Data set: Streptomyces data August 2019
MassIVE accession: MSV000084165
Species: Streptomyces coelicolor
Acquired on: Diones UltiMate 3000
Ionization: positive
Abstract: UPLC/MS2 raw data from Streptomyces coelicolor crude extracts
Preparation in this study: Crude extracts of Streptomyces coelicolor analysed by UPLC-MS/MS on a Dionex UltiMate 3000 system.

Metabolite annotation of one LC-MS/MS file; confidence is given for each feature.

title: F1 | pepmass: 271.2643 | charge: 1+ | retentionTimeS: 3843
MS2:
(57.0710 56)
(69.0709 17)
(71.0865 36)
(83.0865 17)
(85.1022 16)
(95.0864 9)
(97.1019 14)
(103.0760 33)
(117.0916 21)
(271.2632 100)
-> Ion C17H35O2+, likely [M+H]+ of C17H34O2; structure open. Class: Fatty Acyls. Confidence 0.98.
Chance of each structure for C17H34O2 [M+H]+: Methyl hexadecanoate, CCCCCCCCCCCCCCCC(=O)OC, p=0.38; not listed, p=0.62
Fragment ions: 271.2632 precursor; 117.0916 C6H13O2+ (C11H22 lost); 103.0760 C5H11O2+ (C12H24 lost); 97.1019 C7H13+ (C10H22O2 lost); 95.0864 C7H11+ (C10H24O2 lost); 85.1022 C6H13+ (C11H22O2 lost); 83.0865 C6H11+ (C11H24O2 lost); 71.0865 C5H11+; 69.0709 C5H9+; 57.0710 C4H9+

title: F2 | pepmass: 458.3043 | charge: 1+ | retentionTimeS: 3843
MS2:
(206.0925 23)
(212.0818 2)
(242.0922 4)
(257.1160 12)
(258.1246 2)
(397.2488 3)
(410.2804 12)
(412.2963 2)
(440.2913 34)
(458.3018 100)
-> Unassigned.

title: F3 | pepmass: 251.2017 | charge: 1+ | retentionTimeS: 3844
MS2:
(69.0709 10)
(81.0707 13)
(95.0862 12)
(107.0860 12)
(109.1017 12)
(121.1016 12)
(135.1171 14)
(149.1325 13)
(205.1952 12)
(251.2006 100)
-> Ion C16H27O2+, likely [M+H]+ of C16H26O2; structure open. Confidence 0.91.
Chance of each structure for C16H26O2 [M+H]+: Sclareolide, CC1(C)CCCC2(C)C1CCC1(C)OC(=O)CC12, p=0.11; not listed, p=0.89
Fragment ions: 251.2006 precursor; 149.1325 C11H17+ (C5H10O2 lost); 135.1171 C10H15+ (C6H12O2 lost); 121.1016 C9H13+ (C7H14O2 lost); 109.1017 C8H13+ (C8H14O2 lost); 107.0860 C8H11+ (C8H16O2 lost); 95.0862 C7H11+ (C9H16O2 lost); 81.0707 C6H9+ (C10H18O2 lost); 69.0709 C5H9+ (C11H18O2 lost)

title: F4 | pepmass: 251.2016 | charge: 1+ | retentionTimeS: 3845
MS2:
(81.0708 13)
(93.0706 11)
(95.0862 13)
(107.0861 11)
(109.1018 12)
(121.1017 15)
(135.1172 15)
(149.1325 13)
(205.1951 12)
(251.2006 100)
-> Ion C16H27O2+, likely [M+H]+ of C16H26O2; structure open. Confidence 0.91.
Chance of each structure for C16H26O2 [M+H]+: Sclareolide, CC1(C)CCCC2(C)C1CCC1(C)OC(=O)CC12, p=0.11; not listed, p=0.89
Fragment ions: 251.2006 precursor; 149.1325 C11H17+ (C5H10O2 lost); 135.1172 C10H15+ (C6H12O2 lost); 121.1017 C9H13+ (C7H14O2 lost); 109.1018 C8H13+ (C8H14O2 lost); 107.0861 C8H11+ (C8H16O2 lost); 95.0862 C7H11+ (C9H16O2 lost); 93.0706 C7H9+ (C9H18O2 lost); 81.0708 C6H9+ (C10H18O2 lost)

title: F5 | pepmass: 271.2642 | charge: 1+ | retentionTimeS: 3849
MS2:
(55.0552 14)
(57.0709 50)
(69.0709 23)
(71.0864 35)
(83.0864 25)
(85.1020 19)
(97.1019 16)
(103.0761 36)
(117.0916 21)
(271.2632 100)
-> Ion C17H35O2+, likely [M+H]+ of C17H34O2; structure open. Class: Fatty Acyls. Confidence 0.98.
Chance of each structure for C17H34O2 [M+H]+: Methyl hexadecanoate, CCCCCCCCCCCCCCCC(=O)OC, p=0.38; not listed, p=0.62
Fragment ions: 271.2632 precursor; 117.0916 C6H13O2+ (C11H22 lost); 103.0761 C5H11O2+ (C12H24 lost); 97.1019 C7H13+ (C10H22O2 lost); 85.1020 C6H13+ (C11H22O2 lost); 83.0864 C6H11+ (C11H24O2 lost); 71.0864 C5H11+; 69.0709 C5H9+; 57.0709 C4H9+; 55.0552 C4H7+

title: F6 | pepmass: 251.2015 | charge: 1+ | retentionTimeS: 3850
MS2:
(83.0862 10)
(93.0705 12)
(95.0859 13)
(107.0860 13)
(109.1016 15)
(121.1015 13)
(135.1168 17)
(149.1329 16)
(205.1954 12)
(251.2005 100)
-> Ion C16H27O2+, likely [M+H]+ of C16H26O2; structure open. Confidence 0.90.
Chance of each structure for C16H26O2 [M+H]+: Sclareolide, CC1(C)CCCC2(C)C1CCC1(C)OC(=O)CC12, p=0.11; not listed, p=0.89
Fragment ions: 251.2005 precursor; 205.1954 C15H25+ (CH2O2 lost); 149.1329 C11H17+ (C5H10O2 lost); 135.1168 C10H15+ (C6H12O2 lost); 121.1015 C9H13+ (C7H14O2 lost); 109.1016 C8H13+ (C8H14O2 lost); 107.0860 C8H11+ (C8H16O2 lost); 95.0859 C7H11+ (C9H16O2 lost); 93.0705 C7H9+ (C9H18O2 lost); 83.0862 C6H11+ (C10H16O2 lost)

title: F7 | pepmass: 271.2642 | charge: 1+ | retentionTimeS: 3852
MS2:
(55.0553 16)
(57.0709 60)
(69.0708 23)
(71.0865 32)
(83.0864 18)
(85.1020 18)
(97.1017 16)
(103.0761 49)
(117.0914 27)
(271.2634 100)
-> Ion C17H35O2+, likely [M+H]+ of C17H34O2; structure open. Class: Fatty Acyls. Confidence 0.98.
Chance of each structure for C17H34O2 [M+H]+: Methyl hexadecanoate, CCCCCCCCCCCCCCCC(=O)OC, p=0.38; not listed, p=0.62
Fragment ions: 271.2634 precursor; 117.0914 C6H13O2+ (C11H22 lost); 103.0761 C5H11O2+ (C12H24 lost); 97.1017 C7H13+ (C10H22O2 lost); 85.1020 C6H13+ (C11H22O2 lost); 83.0864 C6H11+ (C11H24O2 lost); 71.0865 C5H11+; 69.0708 C5H9+; 57.0709 C4H9+; 55.0553 C4H7+

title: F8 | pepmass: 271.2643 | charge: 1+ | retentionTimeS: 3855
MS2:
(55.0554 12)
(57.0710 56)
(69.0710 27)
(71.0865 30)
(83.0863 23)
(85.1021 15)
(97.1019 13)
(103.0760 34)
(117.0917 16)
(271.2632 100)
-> Ion C17H35O2+, likely [M+H]+ of C17H34O2; structure open. Class: Fatty Acyls. Confidence 0.98.
Chance of each structure for C17H34O2 [M+H]+: Methyl hexadecanoate, CCCCCCCCCCCCCCCC(=O)OC, p=0.38; not listed, p=0.62
Fragment ions: 271.2632 precursor; 117.0917 C6H13O2+ (C11H22 lost); 103.0760 C5H11O2+ (C12H24 lost); 97.1019 C7H13+ (C10H22O2 lost); 85.1021 C6H13+ (C11H22O2 lost); 83.0863 C6H11+ (C11H24O2 lost); 71.0865 C5H11+; 69.0710 C5H9+; 57.0710 C4H9+; 55.0554 C4H7+

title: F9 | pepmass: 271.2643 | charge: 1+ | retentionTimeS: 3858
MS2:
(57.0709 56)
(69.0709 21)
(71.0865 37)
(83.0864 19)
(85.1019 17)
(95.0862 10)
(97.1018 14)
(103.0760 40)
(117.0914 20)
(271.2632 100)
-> Ion C17H35O2+, likely [M+H]+ of C17H34O2; structure open. Class: Fatty Acyls. Confidence 0.98.
Chance of each structure for C17H34O2 [M+H]+: Methyl hexadecanoate, CCCCCCCCCCCCCCCC(=O)OC, p=0.38; not listed, p=0.62
Fragment ions: 271.2632 precursor; 117.0914 C6H13O2+ (C11H22 lost); 103.0760 C5H11O2+ (C12H24 lost); 97.1018 C7H13+ (C10H22O2 lost); 95.0862 C7H11+ (C10H24O2 lost); 85.1019 C6H13+ (C11H22O2 lost); 83.0864 C6H11+ (C11H24O2 lost); 71.0865 C5H11+; 69.0709 C5H9+; 57.0709 C4H9+

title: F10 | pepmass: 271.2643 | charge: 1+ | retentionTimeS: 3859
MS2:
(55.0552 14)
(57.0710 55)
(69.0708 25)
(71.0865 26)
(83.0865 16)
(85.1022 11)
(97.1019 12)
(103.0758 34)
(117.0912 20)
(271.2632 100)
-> Ion C17H35O2+, likely [M+H]+ of C17H34O2; structure open. Class: Fatty Acyls. Confidence 0.98.
Chance of each structure for C17H34O2 [M+H]+: Methyl hexadecanoate, CCCCCCCCCCCCCCCC(=O)OC, p=0.38; not listed, p=0.62
Fragment ions: 271.2632 precursor; 117.0912 C6H13O2+ (C11H22 lost); 103.0758 C5H11O2+ (C12H24 lost); 97.1019 C7H13+ (C10H22O2 lost); 85.1022 C6H13+ (C11H22O2 lost); 83.0865 C6H11+ (C11H24O2 lost); 71.0865 C5H11+; 69.0708 C5H9+; 57.0710 C4H9+; 55.0552 C4H7+

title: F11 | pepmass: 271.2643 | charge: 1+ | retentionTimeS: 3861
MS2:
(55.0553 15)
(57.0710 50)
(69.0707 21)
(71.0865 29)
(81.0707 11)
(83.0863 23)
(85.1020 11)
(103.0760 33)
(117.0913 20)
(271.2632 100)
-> Ion C17H35O2+, likely [M+H]+ of C17H34O2; structure open. Class: Fatty Acyls. Confidence 0.97.
Chance of each structure for C17H34O2 [M+H]+: Methyl hexadecanoate, CCCCCCCCCCCCCCCC(=O)OC, p=0.38; not listed, p=0.62
Fragment ions: 271.2632 precursor; 117.0913 C6H13O2+ (C11H22 lost); 103.0760 C5H11O2+ (C12H24 lost); 85.1020 C6H13+ (C11H22O2 lost); 83.0863 C6H11+ (C11H24O2 lost); 81.0707 C6H9+ (C11H26O2 lost); 71.0865 C5H11+; 69.0707 C5H9+; 57.0710 C4H9+; 55.0553 C4H7+

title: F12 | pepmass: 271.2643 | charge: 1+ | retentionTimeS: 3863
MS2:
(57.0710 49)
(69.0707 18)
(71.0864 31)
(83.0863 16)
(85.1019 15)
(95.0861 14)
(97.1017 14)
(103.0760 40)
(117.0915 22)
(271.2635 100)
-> Ion C17H35O2+, likely [M+H]+ of C17H34O2; structure open. Class: Fatty Acyls. Confidence 0.98.
Chance of each structure for C17H34O2 [M+H]+: Methyl hexadecanoate, CCCCCCCCCCCCCCCC(=O)OC, p=0.38; not listed, p=0.62
Fragment ions: 271.2635 precursor; 117.0915 C6H13O2+ (C11H22 lost); 103.0760 C5H11O2+ (C12H24 lost); 97.1017 C7H13+ (C10H22O2 lost); 95.0861 C7H11+ (C10H24O2 lost); 85.1019 C6H13+ (C11H22O2 lost); 83.0863 C6H11+ (C11H24O2 lost); 71.0864 C5H11+; 69.0707 C5H9+; 57.0710 C4H9+

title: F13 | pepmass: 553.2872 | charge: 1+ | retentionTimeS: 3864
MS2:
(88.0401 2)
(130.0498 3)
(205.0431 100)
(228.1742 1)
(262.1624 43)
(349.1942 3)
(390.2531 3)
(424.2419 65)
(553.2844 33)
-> No annotation.

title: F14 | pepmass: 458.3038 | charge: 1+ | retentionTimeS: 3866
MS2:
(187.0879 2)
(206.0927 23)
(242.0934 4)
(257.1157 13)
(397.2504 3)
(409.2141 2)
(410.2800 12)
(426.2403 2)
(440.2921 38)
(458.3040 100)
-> Ion formula C26H40N3O4+; adduct and structure open. Confidence 0.98.
Fragment ions: 458.3040 precursor; 440.2921 C26H38N3O3+ (H2O lost); 397.2504 C24H33N2O3+ (C2H7NO lost); 242.0934 C13H12N3O2+; 206.0927 C10H12N3O2+; 187.0879 C11H11N2O+

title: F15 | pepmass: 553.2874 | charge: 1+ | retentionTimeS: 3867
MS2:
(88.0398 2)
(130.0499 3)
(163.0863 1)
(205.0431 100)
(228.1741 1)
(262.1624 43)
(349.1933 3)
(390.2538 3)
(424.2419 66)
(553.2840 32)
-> Unknown.

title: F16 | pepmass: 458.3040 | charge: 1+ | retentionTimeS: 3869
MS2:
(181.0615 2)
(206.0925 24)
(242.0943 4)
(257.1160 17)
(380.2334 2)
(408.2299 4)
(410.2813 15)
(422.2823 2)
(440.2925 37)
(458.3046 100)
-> Ion formula C26H40N3O4+; adduct and structure open. Confidence 0.98.
Fragment ions: 458.3046 precursor; 440.2925 C26H38N3O3+ (H2O lost); 422.2823 C26H36N3O2+ (2 H2O lost); 410.2813 C25H36N3O2+ (CH4O2 lost); 242.0943 C13H12N3O2+; 181.0615 C8H9N2O3+

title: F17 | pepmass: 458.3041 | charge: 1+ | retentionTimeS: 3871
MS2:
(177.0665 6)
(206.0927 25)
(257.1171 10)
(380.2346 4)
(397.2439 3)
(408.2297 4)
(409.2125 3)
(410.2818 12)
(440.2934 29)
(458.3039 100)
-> Ion formula C26H40N3O4+; adduct and structure open. Confidence 0.98.
Fragment ions: 458.3039 precursor; 440.2934 C26H38N3O3+ (H2O lost); 410.2818 C25H36N3O2+ (CH4O2 lost); 380.2346 C23H30N3O2+ (C3H10O2 lost); 257.1171 C14H15N3O2+•; 206.0927 C10H12N3O2+; 177.0665 C9H9N2O2+

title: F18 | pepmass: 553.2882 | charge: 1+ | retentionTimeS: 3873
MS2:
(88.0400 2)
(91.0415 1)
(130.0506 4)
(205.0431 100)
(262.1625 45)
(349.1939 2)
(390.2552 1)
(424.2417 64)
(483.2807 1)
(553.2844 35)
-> Unassigned.

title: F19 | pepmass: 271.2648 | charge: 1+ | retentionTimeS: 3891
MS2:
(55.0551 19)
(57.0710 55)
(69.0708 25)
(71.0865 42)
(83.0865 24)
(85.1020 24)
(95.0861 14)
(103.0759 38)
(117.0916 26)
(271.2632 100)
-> Ion C17H35O2+, likely [M+H]+ of C17H34O2; structure open. Class: Fatty Acyls. Confidence 0.98.
Chance of each structure for C17H34O2 [M+H]+: Methyl hexadecanoate, CCCCCCCCCCCCCCCC(=O)OC, p=0.38; not listed, p=0.62
Fragment ions: 271.2632 precursor; 117.0916 C6H13O2+ (C11H22 lost); 103.0759 C5H11O2+ (C12H24 lost); 95.0861 C7H11+ (C10H24O2 lost); 85.1020 C6H13+ (C11H22O2 lost); 83.0865 C6H11+ (C11H24O2 lost); 71.0865 C5H11+; 69.0708 C5H9+; 57.0710 C4H9+; 55.0551 C4H7+

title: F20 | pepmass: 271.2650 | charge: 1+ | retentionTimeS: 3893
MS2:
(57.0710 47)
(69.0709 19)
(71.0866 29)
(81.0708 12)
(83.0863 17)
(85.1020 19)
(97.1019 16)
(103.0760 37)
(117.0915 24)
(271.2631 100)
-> Ion C17H35O2+, likely [M+H]+ of C17H34O2; structure open. Class: Fatty Acyls. Confidence 0.98.
Chance of each structure for C17H34O2 [M+H]+: Methyl hexadecanoate, CCCCCCCCCCCCCCCC(=O)OC, p=0.38; not listed, p=0.62
Fragment ions: 271.2631 precursor; 117.0915 C6H13O2+ (C11H22 lost); 103.0760 C5H11O2+ (C12H24 lost); 97.1019 C7H13+ (C10H22O2 lost); 85.1020 C6H13+ (C11H22O2 lost); 83.0863 C6H11+ (C11H24O2 lost); 81.0708 C6H9+ (C11H26O2 lost); 71.0866 C5H11+; 69.0709 C5H9+; 57.0710 C4H9+

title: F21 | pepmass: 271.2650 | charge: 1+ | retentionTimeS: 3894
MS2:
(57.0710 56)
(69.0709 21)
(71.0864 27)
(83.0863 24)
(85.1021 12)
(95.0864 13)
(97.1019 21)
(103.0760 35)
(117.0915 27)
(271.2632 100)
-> Ion C17H35O2+, likely [M+H]+ of C17H34O2; structure open. Class: Fatty Acyls. Confidence 0.98.
Chance of each structure for C17H34O2 [M+H]+: Methyl hexadecanoate, CCCCCCCCCCCCCCCC(=O)OC, p=0.38; not listed, p=0.62
Fragment ions: 271.2632 precursor; 117.0915 C6H13O2+ (C11H22 lost); 103.0760 C5H11O2+ (C12H24 lost); 97.1019 C7H13+ (C10H22O2 lost); 95.0864 C7H11+ (C10H24O2 lost); 85.1021 C6H13+ (C11H22O2 lost); 83.0863 C6H11+ (C11H24O2 lost); 71.0864 C5H11+; 69.0709 C5H9+; 57.0710 C4H9+

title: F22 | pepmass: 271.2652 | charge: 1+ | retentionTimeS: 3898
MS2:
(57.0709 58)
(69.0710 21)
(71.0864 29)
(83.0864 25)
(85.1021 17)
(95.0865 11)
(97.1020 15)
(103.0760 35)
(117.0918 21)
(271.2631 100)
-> Ion C17H35O2+, likely [M+H]+ of C17H34O2; structure open. Class: Fatty Acyls. Confidence 0.97.
Chance of each structure for C17H34O2 [M+H]+: Methyl hexadecanoate, CCCCCCCCCCCCCCCC(=O)OC, p=0.38; not listed, p=0.62
Fragment ions: 271.2631 precursor; 117.0918 C6H13O2+ (C11H22 lost); 103.0760 C5H11O2+ (C12H24 lost); 97.1020 C7H13+ (C10H22O2 lost); 95.0865 C7H11+ (C10H24O2 lost); 85.1021 C6H13+ (C11H22O2 lost); 83.0864 C6H11+ (C11H24O2 lost); 71.0864 C5H11+; 69.0710 C5H9+; 57.0709 C4H9+

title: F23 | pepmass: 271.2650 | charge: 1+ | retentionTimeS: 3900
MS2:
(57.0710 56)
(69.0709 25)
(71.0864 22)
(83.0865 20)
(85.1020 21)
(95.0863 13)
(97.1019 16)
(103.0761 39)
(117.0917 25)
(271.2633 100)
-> Ion C17H35O2+, likely [M+H]+ of C17H34O2; structure open. Class: Fatty Acyls. Confidence 0.98.
Chance of each structure for C17H34O2 [M+H]+: Methyl hexadecanoate, CCCCCCCCCCCCCCCC(=O)OC, p=0.38; not listed, p=0.62
Fragment ions: 271.2633 precursor; 117.0917 C6H13O2+ (C11H22 lost); 103.0761 C5H11O2+ (C12H24 lost); 97.1019 C7H13+ (C10H22O2 lost); 95.0863 C7H11+ (C10H24O2 lost); 85.1020 C6H13+ (C11H22O2 lost); 83.0865 C6H11+ (C11H24O2 lost); 71.0864 C5H11+; 69.0709 C5H9+; 57.0710 C4H9+

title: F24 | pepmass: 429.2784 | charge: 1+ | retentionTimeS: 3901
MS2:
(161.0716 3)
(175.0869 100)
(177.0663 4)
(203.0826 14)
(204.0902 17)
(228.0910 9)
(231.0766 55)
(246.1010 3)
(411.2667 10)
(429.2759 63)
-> No annotation.

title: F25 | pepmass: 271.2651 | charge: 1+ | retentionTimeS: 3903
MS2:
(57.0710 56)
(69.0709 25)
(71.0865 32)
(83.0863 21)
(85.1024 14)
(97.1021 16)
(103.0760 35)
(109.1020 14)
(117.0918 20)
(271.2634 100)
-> Ion C17H35O2+, likely [M+H]+ of C17H34O2; structure open. Class: Fatty Acyls. Confidence 0.97.
Chance of each structure for C17H34O2 [M+H]+: Methyl hexadecanoate, CCCCCCCCCCCCCCCC(=O)OC, p=0.37; not listed, p=0.63
Fragment ions: 271.2634 precursor; 117.0918 C6H13O2+ (C11H22 lost); 109.1020 C8H13+ (C9H22O2 lost); 103.0760 C5H11O2+ (C12H24 lost); 97.1021 C7H13+ (C10H22O2 lost); 85.1024 C6H13+ (C11H22O2 lost); 83.0863 C6H11+ (C11H24O2 lost); 71.0865 C5H11+; 69.0709 C5H9+; 57.0710 C4H9+

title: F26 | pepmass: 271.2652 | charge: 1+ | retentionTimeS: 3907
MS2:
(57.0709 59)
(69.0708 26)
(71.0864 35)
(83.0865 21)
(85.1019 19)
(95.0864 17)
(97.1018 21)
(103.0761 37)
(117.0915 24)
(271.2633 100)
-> Ion C17H35O2+, likely [M+H]+ of C17H34O2; structure open. Class: Fatty Acyls. Confidence 0.98.
Chance of each structure for C17H34O2 [M+H]+: Methyl hexadecanoate, CCCCCCCCCCCCCCCC(=O)OC, p=0.38; not listed, p=0.62
Fragment ions: 271.2633 precursor; 117.0915 C6H13O2+ (C11H22 lost); 103.0761 C5H11O2+ (C12H24 lost); 97.1018 C7H13+ (C10H22O2 lost); 95.0864 C7H11+ (C10H24O2 lost); 85.1019 C6H13+ (C11H22O2 lost); 83.0865 C6H11+ (C11H24O2 lost); 71.0864 C5H11+; 69.0708 C5H9+; 57.0709 C4H9+

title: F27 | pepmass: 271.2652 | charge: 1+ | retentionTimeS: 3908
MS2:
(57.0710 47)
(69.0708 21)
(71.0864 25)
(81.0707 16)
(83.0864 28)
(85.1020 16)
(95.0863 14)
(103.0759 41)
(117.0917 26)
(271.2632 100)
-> Ion C17H35O2+, likely [M+H]+ of C17H34O2; structure open. Class: Fatty Acyls. Confidence 0.97.
Chance of each structure for C17H34O2 [M+H]+: Methyl hexadecanoate, CCCCCCCCCCCCCCCC(=O)OC, p=0.37; not listed, p=0.63
Fragment ions: 271.2632 precursor; 117.0917 C6H13O2+ (C11H22 lost); 103.0759 C5H11O2+ (C12H24 lost); 95.0863 C7H11+ (C10H24O2 lost); 85.1020 C6H13+ (C11H22O2 lost); 83.0864 C6H11+ (C11H24O2 lost); 81.0707 C6H9+ (C11H26O2 lost); 71.0864 C5H11+; 69.0708 C5H9+; 57.0710 C4H9+

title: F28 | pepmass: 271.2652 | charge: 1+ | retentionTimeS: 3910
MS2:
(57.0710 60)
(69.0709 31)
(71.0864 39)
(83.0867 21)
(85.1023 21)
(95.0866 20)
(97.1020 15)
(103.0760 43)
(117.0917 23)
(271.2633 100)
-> Ion C17H35O2+, likely [M+H]+ of C17H34O2; structure open. Class: Fatty Acyls. Confidence 0.98.
Chance of each structure for C17H34O2 [M+H]+: Methyl hexadecanoate, CCCCCCCCCCCCCCCC(=O)OC, p=0.38; not listed, p=0.62
Fragment ions: 271.2633 precursor; 117.0917 C6H13O2+ (C11H22 lost); 103.0760 C5H11O2+ (C12H24 lost); 97.1020 C7H13+ (C10H22O2 lost); 95.0866 C7H11+ (C10H24O2 lost); 85.1023 C6H13+ (C11H22O2 lost); 83.0867 C6H11+ (C11H24O2 lost); 71.0864 C5H11+; 69.0709 C5H9+; 57.0710 C4H9+

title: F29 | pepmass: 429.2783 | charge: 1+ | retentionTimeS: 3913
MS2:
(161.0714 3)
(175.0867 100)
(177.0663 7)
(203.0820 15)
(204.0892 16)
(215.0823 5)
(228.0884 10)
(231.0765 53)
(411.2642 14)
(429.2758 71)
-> No confident match or formula.

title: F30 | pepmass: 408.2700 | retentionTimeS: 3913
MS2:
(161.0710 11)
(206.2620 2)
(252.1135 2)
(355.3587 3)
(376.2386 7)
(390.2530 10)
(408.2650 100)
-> No annotation.

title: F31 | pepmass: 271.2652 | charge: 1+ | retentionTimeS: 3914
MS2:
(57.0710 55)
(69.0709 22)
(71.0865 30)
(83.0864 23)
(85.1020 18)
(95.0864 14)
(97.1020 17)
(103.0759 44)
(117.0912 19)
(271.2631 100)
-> Ion C17H35O2+, likely [M+H]+ of C17H34O2; structure open. Class: Fatty Acyls. Confidence 0.99.
Chance of each structure for C17H34O2 [M+H]+: Methyl hexadecanoate, CCCCCCCCCCCCCCCC(=O)OC, p=0.38; not listed, p=0.62
Fragment ions: 271.2631 precursor; 117.0912 C6H13O2+ (C11H22 lost); 103.0759 C5H11O2+ (C12H24 lost); 97.1020 C7H13+ (C10H22O2 lost); 95.0864 C7H11+ (C10H24O2 lost); 85.1020 C6H13+ (C11H22O2 lost); 83.0864 C6H11+ (C11H24O2 lost); 71.0865 C5H11+; 69.0709 C5H9+; 57.0710 C4H9+

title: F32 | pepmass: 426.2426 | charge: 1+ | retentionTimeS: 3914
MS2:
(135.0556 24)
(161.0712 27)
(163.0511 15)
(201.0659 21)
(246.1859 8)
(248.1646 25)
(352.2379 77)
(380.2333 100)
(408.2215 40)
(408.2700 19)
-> Unknown.

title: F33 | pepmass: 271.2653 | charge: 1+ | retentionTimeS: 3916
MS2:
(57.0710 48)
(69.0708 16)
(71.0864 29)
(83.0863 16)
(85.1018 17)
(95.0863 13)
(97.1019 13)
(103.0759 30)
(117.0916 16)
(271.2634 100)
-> Ion C17H35O2+, likely [M+H]+ of C17H34O2; structure open. Class: Fatty Acyls. Confidence 0.97.
Chance of each structure for C17H34O2 [M+H]+: Methyl hexadecanoate, CCCCCCCCCCCCCCCC(=O)OC, p=0.37; not listed, p=0.63
Fragment ions: 271.2634 precursor; 117.0916 C6H13O2+ (C11H22 lost); 103.0759 C5H11O2+ (C12H24 lost); 97.1019 C7H13+ (C10H22O2 lost); 95.0863 C7H11+ (C10H24O2 lost); 85.1018 C6H13+ (C11H22O2 lost); 83.0863 C6H11+ (C11H24O2 lost); 71.0864 C5H11+; 69.0708 C5H9+; 57.0710 C4H9+

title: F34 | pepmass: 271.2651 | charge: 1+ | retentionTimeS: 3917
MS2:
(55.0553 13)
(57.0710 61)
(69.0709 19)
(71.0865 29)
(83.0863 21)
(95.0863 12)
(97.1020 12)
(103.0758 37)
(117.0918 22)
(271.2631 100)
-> Ion C17H35O2+, likely [M+H]+ of C17H34O2; structure open. Class: Fatty Acyls. Confidence 0.97.
Chance of each structure for C17H34O2 [M+H]+: Methyl hexadecanoate, CCCCCCCCCCCCCCCC(=O)OC, p=0.38; not listed, p=0.62
Fragment ions: 271.2631 precursor; 117.0918 C6H13O2+ (C11H22 lost); 103.0758 C5H11O2+ (C12H24 lost); 97.1020 C7H13+ (C10H22O2 lost); 95.0863 C7H11+ (C10H24O2 lost); 83.0863 C6H11+ (C11H24O2 lost); 71.0865 C5H11+; 69.0709 C5H9+; 57.0710 C4H9+; 55.0553 C4H7+

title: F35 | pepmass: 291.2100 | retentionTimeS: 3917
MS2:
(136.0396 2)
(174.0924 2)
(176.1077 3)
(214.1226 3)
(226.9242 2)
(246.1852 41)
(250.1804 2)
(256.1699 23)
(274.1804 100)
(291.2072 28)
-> Unknown.

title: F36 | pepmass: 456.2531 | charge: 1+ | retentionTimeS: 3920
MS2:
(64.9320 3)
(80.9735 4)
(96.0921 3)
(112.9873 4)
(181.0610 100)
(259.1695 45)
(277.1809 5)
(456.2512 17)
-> Ion formula C25H34N3O5+; adduct and structure open. Confidence 1.00.
Fragment ions: 456.2512 precursor; 277.1809 C17H25O3+ (C8H9N3O2 lost); 259.1695 C15H21N3O+•; 181.0610 C8H9N2O3+; 112.9873 C4HO4+

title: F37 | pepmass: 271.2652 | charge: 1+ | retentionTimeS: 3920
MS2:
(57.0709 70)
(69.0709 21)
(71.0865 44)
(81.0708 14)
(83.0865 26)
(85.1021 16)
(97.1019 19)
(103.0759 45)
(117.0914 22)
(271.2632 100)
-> Ion C17H35O2+, likely [M+H]+ of C17H34O2; structure open. Class: Fatty Acyls. Confidence 0.97.
Chance of each structure for C17H34O2 [M+H]+: Methyl hexadecanoate, CCCCCCCCCCCCCCCC(=O)OC, p=0.37; not listed, p=0.63
Fragment ions: 271.2632 precursor; 117.0914 C6H13O2+ (C11H22 lost); 103.0759 C5H11O2+ (C12H24 lost); 97.1019 C7H13+ (C10H22O2 lost); 85.1021 C6H13+ (C11H22O2 lost); 83.0865 C6H11+ (C11H24O2 lost); 81.0708 C6H9+ (C11H26O2 lost); 71.0865 C5H11+; 69.0709 C5H9+; 57.0709 C4H9+

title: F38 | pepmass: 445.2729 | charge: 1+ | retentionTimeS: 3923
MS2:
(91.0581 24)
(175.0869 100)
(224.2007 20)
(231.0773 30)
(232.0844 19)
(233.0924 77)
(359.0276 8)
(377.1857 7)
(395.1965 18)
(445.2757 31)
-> Unassigned.
